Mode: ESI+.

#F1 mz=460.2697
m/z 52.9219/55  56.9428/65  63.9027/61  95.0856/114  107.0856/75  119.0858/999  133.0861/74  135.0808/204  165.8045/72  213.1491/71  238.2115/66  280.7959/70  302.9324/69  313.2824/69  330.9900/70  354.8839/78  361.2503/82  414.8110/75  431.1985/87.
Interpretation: Ion formula C26H38NO6+; adduct and structure open. Observed at 7.3 min.

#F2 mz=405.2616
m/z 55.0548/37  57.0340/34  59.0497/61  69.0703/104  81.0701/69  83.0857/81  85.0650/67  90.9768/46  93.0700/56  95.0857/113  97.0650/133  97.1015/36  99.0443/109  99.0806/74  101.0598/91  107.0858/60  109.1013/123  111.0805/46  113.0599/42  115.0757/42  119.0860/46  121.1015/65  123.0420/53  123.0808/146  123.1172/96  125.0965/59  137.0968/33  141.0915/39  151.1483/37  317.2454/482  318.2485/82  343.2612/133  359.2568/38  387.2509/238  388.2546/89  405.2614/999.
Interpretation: Ion C22H38NaO5+, likely [M+Na]+ of C22H38O5; structure open. Observed at 5.2 min.

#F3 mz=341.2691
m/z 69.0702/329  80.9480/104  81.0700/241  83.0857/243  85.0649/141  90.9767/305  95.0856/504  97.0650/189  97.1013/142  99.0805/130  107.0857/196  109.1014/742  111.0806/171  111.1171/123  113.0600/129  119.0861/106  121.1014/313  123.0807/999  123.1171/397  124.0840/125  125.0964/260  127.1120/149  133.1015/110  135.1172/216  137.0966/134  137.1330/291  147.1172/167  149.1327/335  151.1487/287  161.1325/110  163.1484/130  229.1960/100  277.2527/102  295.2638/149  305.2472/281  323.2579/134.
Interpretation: Ion C20H37O4+, likely [M+H]+ of C20H36O4; structure open. Observed at 5.2 min.

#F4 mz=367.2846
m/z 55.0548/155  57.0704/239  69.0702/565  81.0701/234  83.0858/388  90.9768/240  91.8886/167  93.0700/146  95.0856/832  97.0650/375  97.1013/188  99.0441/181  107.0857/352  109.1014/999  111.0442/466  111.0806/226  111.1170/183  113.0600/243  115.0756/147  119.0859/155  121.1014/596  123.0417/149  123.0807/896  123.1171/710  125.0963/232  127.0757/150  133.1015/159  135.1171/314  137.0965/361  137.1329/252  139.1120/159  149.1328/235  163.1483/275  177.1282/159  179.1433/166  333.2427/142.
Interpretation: Ion formula C22H39O4+; adduct and structure open. Observed at 5.4 min.

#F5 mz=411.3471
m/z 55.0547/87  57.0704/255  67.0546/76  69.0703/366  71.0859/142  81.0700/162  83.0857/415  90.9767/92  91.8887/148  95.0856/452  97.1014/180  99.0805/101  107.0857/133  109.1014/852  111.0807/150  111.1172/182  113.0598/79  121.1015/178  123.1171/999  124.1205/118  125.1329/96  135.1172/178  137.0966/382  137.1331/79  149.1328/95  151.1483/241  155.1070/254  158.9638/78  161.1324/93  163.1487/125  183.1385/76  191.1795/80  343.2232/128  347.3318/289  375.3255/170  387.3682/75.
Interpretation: Ion C25H47O4+, likely [M+H]+ of C25H46O4; structure open. Observed at 6.5 min.

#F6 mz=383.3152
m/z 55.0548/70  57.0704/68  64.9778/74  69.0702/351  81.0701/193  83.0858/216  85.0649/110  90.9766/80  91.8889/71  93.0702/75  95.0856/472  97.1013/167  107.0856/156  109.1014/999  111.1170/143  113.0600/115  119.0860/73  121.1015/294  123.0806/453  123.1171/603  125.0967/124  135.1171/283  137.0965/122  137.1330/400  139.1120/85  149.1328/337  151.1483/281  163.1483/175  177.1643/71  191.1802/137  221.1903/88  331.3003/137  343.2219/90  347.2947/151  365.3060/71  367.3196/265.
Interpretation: Ion C23H43O4+, likely [M+H]+ of C23H42O4; structure open. Observed at 6.0 min.

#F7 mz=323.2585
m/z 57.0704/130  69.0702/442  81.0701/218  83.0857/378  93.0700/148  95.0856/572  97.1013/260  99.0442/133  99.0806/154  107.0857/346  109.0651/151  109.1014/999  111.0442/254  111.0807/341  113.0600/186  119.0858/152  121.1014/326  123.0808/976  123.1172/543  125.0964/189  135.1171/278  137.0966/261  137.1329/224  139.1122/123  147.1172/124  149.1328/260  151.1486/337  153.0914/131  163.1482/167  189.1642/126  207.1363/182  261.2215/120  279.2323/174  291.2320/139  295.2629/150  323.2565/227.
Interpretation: Ion formula C20H35O3+; adduct and structure open. This ion alone may not settle the call. Observed at 5.2 min.

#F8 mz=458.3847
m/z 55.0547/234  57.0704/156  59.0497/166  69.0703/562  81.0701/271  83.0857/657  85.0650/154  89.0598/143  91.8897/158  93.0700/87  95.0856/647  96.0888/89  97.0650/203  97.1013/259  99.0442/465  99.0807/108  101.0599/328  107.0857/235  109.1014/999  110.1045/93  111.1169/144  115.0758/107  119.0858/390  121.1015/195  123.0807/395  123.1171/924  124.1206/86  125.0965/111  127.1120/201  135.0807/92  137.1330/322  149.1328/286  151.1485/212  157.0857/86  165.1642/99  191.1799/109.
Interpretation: Ion formula probably C26H52NO5+. Observed at 6.0 min.

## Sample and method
Organism or sample type: Mus musculus
MS platform: Q Exactive
Study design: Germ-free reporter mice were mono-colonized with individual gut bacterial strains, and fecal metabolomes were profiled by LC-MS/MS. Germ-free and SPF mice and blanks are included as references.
Material: feces
Treatment: mono-colonized with Bacteroides uniformis
Title: Mono-Colonized GF Reporter Mice
Repository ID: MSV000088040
